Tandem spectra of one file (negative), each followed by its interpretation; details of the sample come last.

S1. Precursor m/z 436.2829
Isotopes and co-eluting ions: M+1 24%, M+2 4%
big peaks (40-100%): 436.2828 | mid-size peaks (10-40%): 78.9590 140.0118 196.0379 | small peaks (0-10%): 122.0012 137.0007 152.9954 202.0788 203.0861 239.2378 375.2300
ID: The ion is C21H43NO6P-. Likely class: Glycerophospholipids. Eluted at 3.9 min. CE 33.
Fragment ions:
  m/z 436.2828 precursor
  m/z 375.2300 C19H36O5P- (loss of C2H7NO)
  m/z 239.2378 C16H31O- (loss of C5H12NO5P)
  m/z 196.0379 C5H11NO5P-
  m/z 140.0118 C2H7NO4P-
  m/z 78.9590 O3P-

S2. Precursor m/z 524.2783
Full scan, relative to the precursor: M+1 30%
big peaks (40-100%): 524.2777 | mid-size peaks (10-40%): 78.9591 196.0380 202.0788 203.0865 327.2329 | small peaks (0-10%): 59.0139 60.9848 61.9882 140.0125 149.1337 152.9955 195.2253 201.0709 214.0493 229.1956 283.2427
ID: lysophosphatidylethanolamine; LPE 22:6; C27H44NO7P; [M-H]-. Double-bond position and branching are not determined. Eluted at 4.0 min. CE 33.
Fragment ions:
  m/z 524.2777 precursor
  m/z 327.2329 C22H31O2- (loss of C5H12NO5P)
  m/z 283.2427 C21H31-
  m/z 229.1956 C17H25-
  m/z 214.0493 C5H13NO6P-
  m/z 201.0709 C16H9-
  m/z 196.0380 C5H11NO5P-
  m/z 152.9955 C3H6O5P-
  m/z 140.0125 C2H7NO4P-
  m/z 78.9591 O3P-
  m/z 59.0139 C2H3O2-

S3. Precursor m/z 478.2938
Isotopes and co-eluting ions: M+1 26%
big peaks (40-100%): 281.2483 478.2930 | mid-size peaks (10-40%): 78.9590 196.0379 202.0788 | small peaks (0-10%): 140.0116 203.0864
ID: Lipid: LPE 18:1 (C23H46NO7P, [M-H]-). The chain is known only by its carbons and double bonds. Eluted at 4.0 min. CE 33.
Fragment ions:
  m/z 478.2930 precursor
  m/z 281.2483 C18H33O2- (loss of C5H12NO5P)
  m/z 196.0379 C5H11NO5P-
  m/z 140.0116 C2H7NO4P-
  m/z 78.9590 O3P-

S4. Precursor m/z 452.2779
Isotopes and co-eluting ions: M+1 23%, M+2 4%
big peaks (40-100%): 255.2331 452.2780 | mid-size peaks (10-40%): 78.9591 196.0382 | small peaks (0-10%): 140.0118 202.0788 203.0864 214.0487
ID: [M-H]- of LPE 16:0, C21H44NO7P (rule-based lipid annotation). The spectrum gives chain length, not branching or attachment site. Eluted at 4.1 min. CE 33.
Fragment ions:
  m/z 452.2780 precursor
  m/z 255.2331 C16H31O2- (loss of C5H12NO5P)
  m/z 196.0382 C5H11NO5P-
  m/z 140.0118 C2H7NO4P-
  m/z 78.9591 O3P-

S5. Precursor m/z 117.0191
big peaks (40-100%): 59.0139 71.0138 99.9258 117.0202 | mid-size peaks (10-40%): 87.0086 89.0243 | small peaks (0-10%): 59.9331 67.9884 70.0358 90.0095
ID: The ion is C4H5O4-. Eluted at 4.2 min. CE 33.
Fragment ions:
  m/z 117.0202 precursor
  m/z 89.0243 C3H5O3- (loss of CO)
  m/z 87.0086 C3H3O3- (loss of CH2O)
  m/z 71.0138 C3H3O2- (loss of CH2O2)
  m/z 59.0139 C2H3O2- (loss of C2H2O2)

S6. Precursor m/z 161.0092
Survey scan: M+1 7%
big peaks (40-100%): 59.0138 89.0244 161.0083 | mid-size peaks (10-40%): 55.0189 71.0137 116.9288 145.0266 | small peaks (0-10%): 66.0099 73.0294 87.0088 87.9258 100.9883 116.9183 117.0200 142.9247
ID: The ion is C5H5O6-. Eluted at 4.3 min. CE 33.
Fragment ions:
  m/z 161.0083 precursor
  m/z 89.0244 C3H5O3- (loss of C2O3)
  m/z 87.0088 C3H3O3- (loss of C2H2O3)
  m/z 71.0137 C3H3O2- (loss of C2H2O4)
  m/z 59.0138 C2H3O2- (loss of C3H2O4)
  m/z 55.0189 C3H3O- (loss of C2H2O5)

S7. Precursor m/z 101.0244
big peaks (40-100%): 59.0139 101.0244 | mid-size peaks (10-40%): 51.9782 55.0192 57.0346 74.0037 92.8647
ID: The ion is C4H5O3-. Eluted at 4.4 min. CE 33.
Fragment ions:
  m/z 101.0244 precursor
  m/z 59.0139 C2H3O2- (loss of C2H2O)
  m/z 57.0346 C3H5O- (loss of CO2)
  m/z 55.0192 C3H3O- (loss of CH2O2)

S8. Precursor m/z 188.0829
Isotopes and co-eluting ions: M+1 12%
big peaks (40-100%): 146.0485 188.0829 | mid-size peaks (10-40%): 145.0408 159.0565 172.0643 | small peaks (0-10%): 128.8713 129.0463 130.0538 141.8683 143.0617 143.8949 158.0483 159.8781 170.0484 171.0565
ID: Ion C10H10N3O-, likely [M-H]- of C10H11N3O; structure open. Eluted at 4.5 min. CE 33.
Possible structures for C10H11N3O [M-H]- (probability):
  5-(3-aminoprop-1-enyl)-1,3-dihydrobenzimidazol-2-one, NCC=Cc1ccc2[nH]c(=O)[nH]c2c1 (0.10)
  NC1Cc2cccc3[nH]c(=O)n(c23)C1 (0.04)
  other (0.86)
Fragment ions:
  m/z 188.0829 precursor
  m/z 172.0643 C10H8N2O-•
  m/z 171.0565 C10H7N2O- (loss of NH3)
  m/z 159.0565 C9H7N2O- (loss of CH3N)
  m/z 146.0485 C8H6N2O-•
  m/z 145.0408 C8H5N2O- (loss of C2H5N)
  m/z 143.0617 C9H7N2- (loss of CH3NO)

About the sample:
Instrument: Thermo Orbitrap Exploris 120
Study design: Tests whether loss of TIGAR in intestinal epithelium changes glycolysis and pentose phosphate pathway metabolites in mouse colon. Colon tissue from floxed control and epithelium-specific TIGAR knockout mice was compared with and without DSS-induced colitis, 3 mice per group.
Sample: run type: pooled QC; material: Colon; chromatography: HILIC; ACQUITY UPLC BEH Amide (150 x 2.1 mm, 1.7 μm)
Project: The colon tissues from TIGARf/f mice,DSS-induced TIGARf/f mice,TIGARf/fVil1-Cre mice and DSS-induced TIGARf/fVil1-Cre mice
Accession: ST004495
